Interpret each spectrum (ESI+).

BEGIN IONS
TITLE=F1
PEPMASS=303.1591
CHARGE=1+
67.0544 3 C5H7+
81.0700 2 C6H9+
93.0699 3 C7H9+
95.0492 3 C6H7O+
109.1013 2 C8H13+
113.0597 43 C6H9O2+
133.1013 2 C10H13+
135.1169 3 C10H15+
153.0183 4 C7H5O4+
155.0340 3 C7H7O4+
163.1118 10 C11H15O+
181.0496 20 C9H9O4+
191.0703 2 C11H11O3+
207.0652 3 C11H11O4+ (C7H12 lost)
225.1274 3 C16H17O+ (C2H6O3 lost)
234.0886 3
247.0965 3 C14H15O4+ (C4H8 lost)
248.1043 27 C14H16O4+•
249.1084 3
259.1691 2 C17H23O2+ (CO2 lost)
285.1486 2 C18H21O3+ (H2O lost)
303.1591 100 C18H23O4+ (precursor)
END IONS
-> The ion is C18H23O4+. RT 5.6 min.

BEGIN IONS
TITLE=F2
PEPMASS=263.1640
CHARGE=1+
67.0544 18 C5H7+
81.0700 35 C6H9+
95.0491 12 C6H7O+
95.0856 28 C7H11+
97.0285 11 C5H5O2+
99.0442 10 C5H7O2+
105.0700 13 C8H9+
107.0856 12 C8H11+
109.1014 18 C8H13+
121.1011 10 C9H13+
133.1015 17 C10H13+
147.1167 26 C11H15+
149.1329 19 C11H17+
151.0755 19 C9H11O2+
175.1115 11 C12H15O+ (C4H8O2 lost)
203.1064 15 C13H15O2+ (C3H8O lost)
217.0862 11
219.1382 12 C14H19O2+ (C2H4O lost)
245.0799 14
245.1542 21 C16H21O2+ (H2O lost)
245.2264 21
263.1642 100 C16H23O3+ (precursor)
END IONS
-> The ion is C16H23O3+. RT 5.4 min.
Candidates for C16H24O4 [M+H-H2O]+, with the chance of each: 28% CC1CCCC=CC2CC(O)CC2C(O)C=CC(=O)O1; 72% none of these

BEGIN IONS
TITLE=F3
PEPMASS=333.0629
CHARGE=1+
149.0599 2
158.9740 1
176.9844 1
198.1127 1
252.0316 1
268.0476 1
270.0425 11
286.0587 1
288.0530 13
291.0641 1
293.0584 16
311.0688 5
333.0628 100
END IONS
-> Not annotated. RT 3.8 min.

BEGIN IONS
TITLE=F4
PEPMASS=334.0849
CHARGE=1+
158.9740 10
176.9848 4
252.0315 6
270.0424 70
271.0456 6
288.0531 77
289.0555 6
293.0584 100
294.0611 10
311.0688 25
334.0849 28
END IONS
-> No confident match or formula. RT 4.8 min.

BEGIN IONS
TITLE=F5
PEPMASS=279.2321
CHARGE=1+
57.0702 13 C4H9+
67.0544 65 C5H7+
69.0700 14 C5H9+
71.0856 16 C5H11+
81.0699 100 C6H9+
93.0698 15 C7H9+
95.0855 95 C7H11+
99.0805 14 C6H11O+
107.0855 13 C8H11+
109.1012 55 C8H13+
121.1012 18 C9H13+
123.1168 36 C9H15+
135.1170 14 C10H15+
137.1326 21 C10H17+
147.1170 15 C11H15+
149.0234 81
173.1323 11
217.0859 12
219.0661 12
261.0756 14
261.2213 13 C18H29O+ (H2O lost)
279.2315 72 C18H31O2+ (precursor)
END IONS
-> The ion is C18H31O2+. RT 3.7 min.

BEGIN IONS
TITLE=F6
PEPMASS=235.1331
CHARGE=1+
57.0702 62 C4H9+
135.0440 3 C8H7O2+
151.0757 5 C9H11O2+ (C5H8O lost)
161.0597 8 C10H9O2+ (C4H10O lost)
161.0962 9 C11H13O+ (C3H6O2 lost)
174.0677 6
175.0755 19 C11H11O2+ (C3H8O lost)
175.1114 4 C12H15O+ (C2H4O2 lost)
179.0704 48 C10H11O3+ (C4H8 lost)
179.1043 3
180.0742 3
185.0598 8
189.0912 19 C12H13O2+ (C2H6O lost)
189.1273 5 C13H17O+ (CH2O2 lost)
191.0703 19 C11H11O3+ (C3H8 lost)
193.1217 3 C12H17O2+ (C2H2O lost)
194.0813 4
195.0654 4
217.0861 55
217.1196 10
218.0895 4
235.1320 100 C14H19O3+ (precursor)
END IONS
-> The ion is C14H19O3+. RT 5.5 min.
Candidates for C14H18O3 [M+H]+, with the chance of each: 15% Stiripentol, CC(C)(C)C(O)C=Cc1ccc2c(c1)OCO2; 85% none of these

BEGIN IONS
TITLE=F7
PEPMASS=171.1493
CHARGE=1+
55.0545 3 C4H7+
57.0702 2 C4H9+
72.0445 31 C3H6NO+ (C6H13N lost)
83.0856 9 C6H11+ (C3H8N2O lost)
84.0445 6 C4H6NO+ (C5H13N lost)
89.0710 59 C3H9N2O+ (C6H10 lost)
100.1121 6 C6H14N+ (C3H5NO lost)
107.0857 2 C8H11+ (CH8N2O lost)
109.1013 3 C8H13+ (CH6N2O lost)
125.0598 3
125.9610 3
130.0500 11
130.9665 6
143.0856 5
148.9771 18
153.0910 3
171.1492 100 C9H19N2O+ (precursor)
END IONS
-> Likely formula C9H18N2O ([M+H]+, ion C9H19N2O+). RT 5.5 min.
Candidates for C9H18N2O [M+H]+, with the chance of each: 14% 3-Cyclohexyl-1,1-dimethylurea, CN(C)C(=O)NC1CCCCC1; 86% none of these

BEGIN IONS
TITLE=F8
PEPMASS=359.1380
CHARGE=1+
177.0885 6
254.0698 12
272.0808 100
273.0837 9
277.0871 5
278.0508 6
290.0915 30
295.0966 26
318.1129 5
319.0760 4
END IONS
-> No annotation. RT 4.8 min.

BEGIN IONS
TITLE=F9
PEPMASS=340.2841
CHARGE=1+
60.0447 21 C2H6NO+
69.0700 14 C5H9+
81.0699 13 C6H9+
83.0855 16 C6H11+
95.0857 25 C7H11+
97.1013 17 C7H13+
107.0856 5 C8H11+
109.1012 18 C8H13+
111.1171 6 C8H15+
121.1012 6 C9H13+
123.1172 6 C9H15+
133.1016 6 C10H13+
142.1595 7 C9H20N+
147.1174 6 C11H15+
242.9709 23
263.2371 7 C18H31O+ (C2H7NO2 lost)
276.0566 31
277.0547 23
280.2627 19 C18H34NO+ (C2H4O2 lost)
298.2739 46 C18H36NO2+ (C2H2O lost)
318.0818 5
340.2849 100 C20H38NO3+ (precursor)
END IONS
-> The ion is C20H38NO3+. RT 4.2 min.

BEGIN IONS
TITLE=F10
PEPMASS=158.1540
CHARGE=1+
55.9348 4
57.0702 5 C4H9+
58.0655 3 C3H8N+
69.0700 4 C5H9+ (C4H11NO lost)
70.0653 3 C4H8N+ (C5H12O lost)
72.0810 3 C4H10N+ (C5H10O lost)
90.9769 3
95.0856 7 C7H11+ (C2H9NO lost)
97.0649 8
99.0440 3
102.0915 25 C5H12NO+ (C4H8 lost)
112.0759 7
112.1125 3 C7H14N+ (C2H6O lost)
113.0599 3
116.0705 3
116.1072 3 C6H14NO+ (C3H6 lost)
125.0025 4
128.9509 3
131.0856 3
141.0910 3
146.9613 3
158.1541 100 C9H20NO+ (precursor)
END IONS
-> Likely formula C9H19NO ([M+H]+, ion C9H20NO+). RT 5.0 min.

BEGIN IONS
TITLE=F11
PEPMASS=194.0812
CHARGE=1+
69.0700 5 C5H9+
81.0699 34 C6H9+
95.0856 5 C7H11+ (C3HNO3 lost)
105.0699 6 C8H9+ (C2H3NO3 lost)
109.0648 40 C7H9O+ (C3H3NO2 lost)
112.0758 7 C6H10NO+ (C4H2O2 lost)
113.9638 23
122.0964 8 C8H12N+ (C2O3 lost)
123.0806 5 C8H11O+ (C2HNO2 lost)
131.9744 10
133.0649 12 C9H9O+ (CH3NO2 lost)
135.0441 4 C8H7O2+ (C2H5NO lost)
137.0598 100 C8H9O2+ (C2H3NO lost)
140.0342 6 C6H6NO3+ (C4H6 lost)
150.0913 16 C9H12NO+ (CO2 lost)
151.0754 14 C9H11O2+ (HNCO lost)
154.0500 5 C7H8NO3+ (C3H4 lost)
154.0862 5
156.1021 5
161.0598 4
178.0863 58
179.0704 10
END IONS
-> The ion is C10H12NO3+. RT 4.7 min.

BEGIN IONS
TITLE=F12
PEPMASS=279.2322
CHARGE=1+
57.0702 15 C4H9+
67.0544 61 C5H7+
69.0700 15 C5H9+
71.0857 21 C5H11+
81.0700 100 C6H9+
93.0700 17 C7H9+
95.0856 95 C7H11+
99.0806 14 C6H11O+
107.0857 16 C8H11+
109.1013 57 C8H13+
121.1012 21 C9H13+
123.1169 35 C9H15+
135.1170 13 C10H15+
137.1325 21 C10H17+
147.1173 14 C11H15+
149.0234 95
173.1321 13
217.0864 16
219.0661 14
261.0762 14
261.2213 13 C18H29O+ (H2O lost)
279.2317 72 C18H31O2+ (precursor)
END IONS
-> The ion is C18H31O2+. RT 4.4 min.

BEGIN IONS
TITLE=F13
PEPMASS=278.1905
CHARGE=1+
58.0654 3 C3H8N+ dimethyliminium
84.0808 7 C5H10N+
91.0542 24 C7H7+ benzyl/tropylium
105.0699 20 C8H9+
117.0699 19 C9H9+
129.0698 2 C10H9+
155.0855 5 C12H11+
178.0777 2
179.0856 3 C14H11+ (C6H13N lost)
191.0856 9 C15H11+ (C5H13N lost)
205.1012 4 C16H13+ (*C=C1c2ccccc2CCc2ccccc21)
218.1091 4 C17H14+•
233.1325 34 C18H17+ (C2H7N lost)
234.1359 4
278.1903 100 C20H24N+ (precursor)
END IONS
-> [M+H]+ of Amitriptyline (C20H23N); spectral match. C(CC=C1c2ccccc2CCc2ccccc21)N(C)C. RT 4.6 min.

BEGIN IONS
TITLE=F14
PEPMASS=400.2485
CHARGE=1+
79.0543 9 C6H7+
81.0701 14 C6H9+
84.0445 16 C4H6NO+
93.0699 12 C7H9+
95.0857 11 C7H11+
105.0700 27 C8H9+
107.0856 21 C8H11+
109.1013 9 C8H13+
119.0856 12 C9H11+
131.0857 9 C10H11+
133.1013 9 C10H13+
145.1013 33 C11H13+
152.0347 9 C7H6NO3+
159.1169 16 C12H15+
178.0865 19 C10H12NO2+
188.0553 15
196.0970 42 C10H14NO3+
201.1639 100 C15H21+
202.1674 10
229.1954 11
382.2381 18 C24H32NO3+ (H2O lost)
400.2476 36 C24H34NO4+ (precursor)
END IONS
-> Level 3: C24H33NO4 | [M+H]+ | Altersetin or isomer | CC=CC=CC1C=CC2CC(C)CCC2C1(C)C(O)=C1C(=O)C(C(C)O)N=C1O Could also be CC=CC=CC1C=CC2CC(C)CCC2C1(C)C(=O)c1c(O)[nH]c(C(C)O)c1O. RT 5.4 min.

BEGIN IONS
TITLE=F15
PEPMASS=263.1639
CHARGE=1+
67.0544 22 C5H7+
81.0699 47 C6H9+
93.0700 13 C7H9+
95.0493 13 C6H7O+
95.0855 49 C7H11+
99.0440 12 C5H7O2+
105.0702 15 C8H9+
107.0858 14 C8H11+
109.1012 35 C8H13+
121.1014 19 C9H13+
123.1169 15 C9H15+
133.1014 25 C10H13+
135.1170 13 C10H15+
147.1169 26 C11H15+
149.1327 14 C11H17+
151.0754 23 C9H11O2+
161.1328 15 C12H17+
203.1066 17 C13H15O2+ (C3H8O lost)
245.0806 20
245.1539 26 C16H21O2+ (H2O lost)
245.2266 48
263.1644 100 C16H23O3+ (precursor)
END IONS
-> The ion is C16H23O3+. RT 3.6 min.
Candidates for C16H24O4 [M+H-H2O]+, with the chance of each: 28% CC1CCCC=CC2CC(O)CC2C(O)C=CC(=O)O1; 72% none of these

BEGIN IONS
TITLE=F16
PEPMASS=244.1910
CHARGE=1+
81.0700 9 C6H9+
83.0855 6 C6H11+
95.0856 7 C7H11+
97.1013 5 C7H13+
107.0857 4 C8H11+
163.1482 13 C12H19+ (CH7NO3 lost)
180.1748 20 C12H22N+ (CH2O2 + H2O lost)
181.1588 6 C12H21O+ (CH5NO2 lost)
198.1855 5 C12H24NO+ (CH2O2 lost)
226.1803 100 C13H24NO2+ (H2O lost)
227.1841 7
END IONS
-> Likely formula C13H25NO3 ([M+H]+, ion C13H26NO3+). Likely class: Fatty Acyls. RT 4.5 min.
Candidates for C13H25NO3 [M+H]+, with the chance of each: 21% 13-amino-13-oxotridecanoic acid, NC(=O)CCCCCCCCCCCC(=O)O (in silico); 79% none of these

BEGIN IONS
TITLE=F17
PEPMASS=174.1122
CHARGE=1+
57.0702 18 C4H9+
58.0655 13 C3H8N+
67.0544 28 C5H7+
81.0700 20 C6H9+ (C2H7NO3 lost)
83.0855 14 C6H11+ (C2H5NO3 lost)
85.0649 15 C5H9O+ (C3H7NO2 lost)
86.0965 100 C5H12N+ (C3H4O3 lost)
87.0441 15 C4H7O2+ (C4H9NO lost)
88.0217 13
95.0855 13 C7H11+ (CH5NO3 lost)
109.1013 44
119.0855 15
128.1071 55 C7H14NO+ (CH2O2 lost)
132.1021 30 C6H14NO2+ (C2H2O lost)
133.0652 13
134.0712 25
137.0599 13
146.0601 11
147.0807 17
150.0142 15
156.1379 13
160.0518 14
END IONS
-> Likely formula C8H15NO3 ([M+H]+, ion C8H16NO3+). RT 3.9 min.
Candidates for C8H15NO3 [M+H]+, with the chance of each: 8% N-acetyl-l-leucine, CC(=O)NC(CC(C)C)C(=O)O; 8% N-Acetyl-allo-isoleucine, CCC(C)C(NC(C)=O)C(=O)O; 4% N-acetyl-d-norleucine, CCCCC(NC(C)=O)C(=O)O; 80% none of these

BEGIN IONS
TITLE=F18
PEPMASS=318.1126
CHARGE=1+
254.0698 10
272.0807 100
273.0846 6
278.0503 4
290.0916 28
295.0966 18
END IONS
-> Unassigned. RT 4.1 min.

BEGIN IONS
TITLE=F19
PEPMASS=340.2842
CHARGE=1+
57.0703 13 C4H9+
60.0447 28 C2H6NO+
69.0701 14 C5H9+
71.0855 5 C5H11+
81.0701 13 C6H9+
83.0856 16 C6H11+
95.0857 15 C7H11+
97.1014 16 C7H13+
109.1014 14 C8H13+
121.1012 12 C9H13+
147.1161 5 C11H15+
149.1322 5 C11H17+
242.9709 16
245.2260 5 C18H29+ (C2H9NO3 lost)
276.0551 13
277.0556 11
280.2635 17 C18H34NO+ (C2H4O2 lost)
298.2737 44 C18H36NO2+ (C2H2O lost)
299.2784 5
317.0833 10
318.0803 11
340.2852 100 C20H38NO3+ (precursor)
END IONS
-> The ion is C20H38NO3+. RT 5.1 min.

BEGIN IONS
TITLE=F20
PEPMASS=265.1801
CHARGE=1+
67.0544 5 C5H7+
69.0700 8 C5H9+
81.0700 11 C6H9+
83.0856 8 C6H11+
93.0698 6 C7H9+
95.0855 15 C7H11+
97.1014 7 C7H13+
99.0441 100 C5H7O2+
107.0854 7 C8H11+
109.1013 9 C8H13+
121.1011 7 C9H13+
133.1014 5 C10H13+
139.0390 19 C7H7O3+
147.1166 6 C11H15+
168.0782 32 C9H12O3+•
203.1067 19 C13H15O2+ (C3H10O lost)
223.0947 6
234.1490 49
247.0956 7
247.1696 7 C16H23O2+ (H2O lost)
247.2411 5
265.1799 14 C16H25O3+ (precursor)
END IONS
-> The ion is C16H25O3+. RT 4.9 min.

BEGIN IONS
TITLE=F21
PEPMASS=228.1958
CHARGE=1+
55.0546 18 C4H7+
67.0544 26 C5H7+
69.0700 26 C5H9+
81.0700 46 C6H9+
83.0855 53 C6H11+
93.0699 12 C7H9+
95.0856 100 C7H11+
97.1013 32 C7H13+
109.1012 76 C8H13+
111.0804 13 C7H11O+
119.0857 18 C9H11+
133.1013 22 C10H13+ (C3H13NO2 lost)
146.9615 14
147.1169 14 C11H15+ (C2H11NO2 lost)
151.1479 15 C11H19+ (C2H7NO2 lost)
163.9405 27
175.1483 76 C13H19+ (2 H2O + NH3 lost)
181.9508 29
186.9563 22
193.1588 42 C13H21O+ (H2O + NH3 lost)
211.1692 14 C13H23O2+ (NH3 lost)
228.1966 21 C13H26NO2+ (precursor)
END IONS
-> The ion is C13H26NO2+. RT 4.9 min.

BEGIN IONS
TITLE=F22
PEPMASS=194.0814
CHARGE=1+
67.0178 5 C4H3O+
69.0700 4 C5H9+
81.0699 34 C6H9+
95.0855 5 C7H11+ (C3HNO3 lost)
105.0699 6 C8H9+ (C2H3NO3 lost)
109.0648 38 C7H9O+ (C3H3NO2 lost)
112.0757 8 C6H10NO+ (C4H2O2 lost)
113.9637 25
122.0965 8 C8H12N+ (C2O3 lost)
123.0804 5 C8H11O+ (C2HNO2 lost)
128.0342 4 C5H6NO3+ (C5H6 lost)
131.9743 13
133.0648 11 C9H9O+ (CH3NO2 lost)
137.0597 100 C8H9O2+ (C2H3NO lost)
140.0342 7 C6H6NO3+ (C4H6 lost)
150.0913 15 C9H12NO+ (CO2 lost)
151.0753 12 C9H11O2+ (HNCO lost)
154.0499 5 C7H8NO3+ (C3H4 lost)
154.0861 5
156.1019 5
178.0862 57
179.0701 9
END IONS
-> The ion is C10H12NO3+. RT 4.1 min.

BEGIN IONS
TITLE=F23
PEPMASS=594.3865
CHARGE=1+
58.0655 20 C3H8N+
86.0602 15 C4H8NO+
86.0962 13 C5H12N+
114.0550 72 C5H8NO2+
157.0972 40 C7H13N2O2+
175.1075 14 C7H15N2O3+
194.1177 100 C11H16NO2+
195.1210 8
199.1445 20 C10H19N2O2+
212.1277 13 C11H18NO3+
255.1704 8 C13H23N2O3+
271.1647 18 C13H23N2O4+
283.1660 11 C14H23N2O4+
340.2232 14 C17H30N3O4+
368.2559 14 C21H36O5+•
439.2906 25 C22H39N4O5+
453.3074 62 C23H41N4O5+
454.3109 9
467.2846 21
481.3012 62 C24H41N4O6+
482.3045 12
594.3868 74 C30H52N5O7+ (precursor)
END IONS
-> Likely formula C30H51N5O7 ([M+H]+, ion C30H52N5O7+). Likely class: Peptidomimetics. RT 5.5 min.
Candidates for C30H51N5O7 [M+H]+, with the chance of each: 30% Destruxin B, CCC(C)C1N=C(O)C2CCCN2C(=O)C(CC(C)C)OC(=O)CCN=C(O)C(C)N(C)C(=O)C(C(C)C)N(C)C1=O; 5% Bursaphelocide-B, CCC(C)C1N=C(O)C2CCCN2C(=O)C(C(C)CC)OC(=O)CCN=C(O)C(C)N(C)C(=O)C(C(C)C)N(C)C1=O; 3% CCC(C)C1OC(=O)CCNC(=O)C(C)N(C)C(=O)C(C(C)C)N(C)C(=O)C(CC(C)C)NC(=O)C2CCCN2C1=O; 62% none of these

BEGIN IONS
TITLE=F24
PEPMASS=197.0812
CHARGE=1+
81.0699 14 C6H9+
83.0127 7 C4H3O2+
97.0284 11 C5H5O2+
100.0393 10
109.0648 15 C7H9O+ (C3H4O3 lost)
111.0804 14 C7H11O+ (C3H2O3 lost)
115.0390 15 C5H7O3+ (C5H6O lost)
125.0234 50 C6H5O3+ (C4H8O lost)
125.0597 33 C7H9O2+ (C3H4O2 lost)
135.0805 8 C9H11O+ (CH2O3 lost)
137.0598 39 C8H9O2+ (C2H4O2 lost)
138.0914 6
139.0390 35 C7H7O3+ (C3H6O lost)
139.0753 25 C8H11O2+ (C2H2O2 lost)
142.0499 44
153.0910 100 C9H13O2+ (CO2 lost)
156.1019 13
171.1015 8
178.0863 7
180.1019 30
181.0859 53
197.0811 60 C10H13O4+ (precursor)
END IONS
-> The ion is C10H13O4+. RT 4.0 min.

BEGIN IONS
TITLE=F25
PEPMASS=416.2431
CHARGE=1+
58.0655 89 C3H8N+
74.0600 28 C3H8NO+
81.0700 34 C6H9+
84.0445 29 C4H6NO+
102.0552 51 C4H8NO2+
120.0657 59 C4H10NO3+
134.0966 53 C9H12N+
135.0443 36 C8H7O2+
143.0815 33
152.0343 44 C7H6NO3+
159.1172 34 C12H15+
170.0451 42 C7H8NO4+
173.1326 50 C13H17+
188.0556 100 C7H10NO5+
200.0921 36 C9H14NO4+
213.1639 31 C16H21+
229.1953 39 C17H25+
271.2064 55 C19H27O+
312.1701 29
398.2231 28
398.2786 29
416.2401 28 C24H34NO5+ (precursor)
END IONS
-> Likely formula C24H33NO5 ([M+H]+, ion C24H34NO5+). RT 5.4 min.

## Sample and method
MS platform: Q Exactive
Method: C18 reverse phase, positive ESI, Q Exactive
Run type: blank
Dataset: Chemical and Genetic Fungal Diversity
